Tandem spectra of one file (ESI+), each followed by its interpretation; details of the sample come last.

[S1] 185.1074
abundant (33-100%):
143.0725 [C10H9N+•], 166.0630, 167.0721 [C12H9N+•], 168.0798 [C12H10N+ (loss of NH3)], 169.0745
less abundant (8-33%):
115.0543 [C9H7+ (loss of C3H6N2)], 117.0591, 127.0529, 128.0601, 129.0711 [C10H9+ (loss of C2H4N2)], 130.0664 [C9H8N+ (loss of C3H5N)], 139.0529, 142.0645 [C10H8N+ (loss of C2H5N)], 144.0804 [C10H10N+ (loss of C2H3N)], 156.0723, 156.0833, 170.0837, 185.1079 [C12H13N2+ (precursor)]
Call: The ion is C12H13N2+. Retention time: 6.8 min.

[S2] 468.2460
abundant (33-100%):
244.1288 [C10H18N3O4+]
less abundant (8-33%):
70.0664 [C4H8N+], 130.0498 [C5H8NO3+], 147.0765 [C5H11N2O3+], 227.1029 [C10H15N2O4+]
low abundance (0-8%):
197.1255 [C5H17N4O4+], 468.2400
Call: The ion is C21H34N5O7+. Retention time: 6.7 min.

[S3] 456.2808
abundant (33-100%):
228.1394 [C15H18NO+], 229.1569 [C14H19N3+•]
less abundant (8-33%):
70.0656 [C4H8N+], 72.0816 [C4H10N+], 86.1004, 116.0654, 177.0476, 410.2178 [C19H30N4O6+•]
low abundance (0-8%):
268.0726
Call: Ion C21H38N5O6+, likely [M+H]+ of C21H37N5O6; structure open. Retention time: 6.6 min.
Structure candidates for C21H37N5O6 [M+H]+, most likely first: CC(C)CC(NC(=O)C1CCCN1C(=O)C(CCC(N)=O)NC(=O)C(N)C(C)C)C(=O)O (in silico), p=0.05; CCC(C)C(NC(=O)C1CCCN1C(=O)C(CCC(N)=O)NC(=O)C(N)C(C)C)C(=O)O (in silico), p=0.05; none of these, p=0.90

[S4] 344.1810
abundant (33-100%):
74.0621, 86.0976 [C5H12N+], 132.1014 [C6H14NO2+], 140.0704 [C7H10NO2+], 185.0909 [C8H13N2O3+ (loss of C7H13NO3)]
less abundant (8-33%):
56.0536, 84.0461, 112.0757 [C6H10NO+], 122.0611 [C7H8NO+], 139.0890, 150.0512 [C3H8N3O4+ (loss of C12H18O2)], 167.0814 [C8H11N2O2+ (loss of C7H15NO4)], 168.0654 [C8H10NO3+ (loss of C7H16N2O3)], 195.0773 [C9H11N2O3+ (loss of C6H15NO3)], 215.1412, 233.1508 [C10H21N2O4+ (loss of C5H5NO2)], 326.1742, 327.0750
Call: The ion is C15H26N3O6+. Retention time: 7.0 min.

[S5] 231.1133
abundant (33-100%):
130.0653 [C9H8N+ indolylmethyl (quinolinium)], 143.0730 [C10H9N+•], 158.0960 [C11H12N+ (loss of C2H3NO2)], 167.0728 [C12H9N+•], 168.0808 [C12H10N+ (loss of CH5NO2)]
less abundant (8-33%):
115.0545 [C9H7+ (loss of C4H8N2O2)], 117.0585 [C8H7N+•], 118.0653 [C8H8N+ (loss of C5H7NO2)], 128.0516, 142.0656 [C10H8N+ (loss of C3H7NO2)], 144.0806 [C10H10N+ (loss of C3H5NO2)], 146.0599 [C9H8NO+ (loss of C4H7NO)], 154.0653 [C11H8N+ (loss of C2H7NO2)], 156.0809 [C11H10N+ (loss of C2H5NO2)], 157.0885 [C11H11N+•], 188.0700, 214.0864
low abundance (0-8%):
129.0696 [C10H9+ (loss of C3H6N2O2)]
Call: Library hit: Tetrahydroharman-3-carboxylic acid; C13H14N2O2; [M+H]+; C1(C(=O)O)Cc2c([nH]c3ccccc23)C(C)N1. Retention time: 6.7 min.

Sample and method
Source given for the study: vinegar
Instrument: Agilent 5977B,  TripleTOF5600
Sample: material: commercial vinegar
Study: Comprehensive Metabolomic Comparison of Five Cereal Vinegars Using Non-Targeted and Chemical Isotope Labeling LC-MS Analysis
